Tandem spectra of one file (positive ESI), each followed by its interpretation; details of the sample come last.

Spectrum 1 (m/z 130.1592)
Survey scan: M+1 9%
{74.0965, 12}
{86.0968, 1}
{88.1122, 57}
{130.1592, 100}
Ion formula C8H20N+; adduct and structure open. tR 201 s. Collision energy 30.
Assigned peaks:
74.0965: C4H12N+ (loss of C4H8)
88.1122: C5H14N+ (loss of C3H6)
130.1592: precursor

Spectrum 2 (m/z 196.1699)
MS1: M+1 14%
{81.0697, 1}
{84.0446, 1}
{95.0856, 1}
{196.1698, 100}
Ion formula C12H22NO+; adduct and structure open. tR 201 s. Collision energy 30.
Assigned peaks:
81.0697: C6H9+
84.0446: C4H6NO+
95.0856: C7H11+
196.1698: precursor

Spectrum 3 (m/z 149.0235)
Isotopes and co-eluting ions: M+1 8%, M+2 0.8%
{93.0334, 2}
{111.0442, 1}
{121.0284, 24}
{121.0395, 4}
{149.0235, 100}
Ion formula C8H5O3+; adduct and structure open. tR 201 s. Collision energy 30.
Assigned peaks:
93.0334: C6H5O+ (loss of C2O2)
121.0284: C7H5O2+ (loss of CO)
149.0235: precursor

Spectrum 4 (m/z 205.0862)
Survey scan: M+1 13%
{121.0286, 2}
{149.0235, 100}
Ion formula C12H13O3+; adduct and structure open. May be an in-source fragment. tR 201 s. Collision energy 30.
Assigned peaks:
149.0235: C8H5O3+ (loss of C4H8)

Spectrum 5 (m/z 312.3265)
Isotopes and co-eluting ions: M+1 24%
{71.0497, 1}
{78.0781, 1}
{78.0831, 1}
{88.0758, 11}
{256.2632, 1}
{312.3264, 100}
C20H42NO+; most likely C20H41NO as [M+H]+. No structure assigned. tR 202 s. Collision energy 30.
Assigned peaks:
71.0497: C4H7O+
88.0758: C4H10NO+
256.2632: C16H34NO+ (loss of C4H8)
312.3264: precursor
Candidates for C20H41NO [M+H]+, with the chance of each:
N-hexadecylbutanamide, CCCCCCCCCCCCCCCCNC(=O)CCC: 0.21
something else: 0.79

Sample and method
Organism: Arabidopsis thaliana
Instrument: Thermo Q Exactive HF hybrid Orbitrap
Run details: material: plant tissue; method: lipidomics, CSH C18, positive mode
Dataset: Arabidopsis Nit1 knockout metabolomics
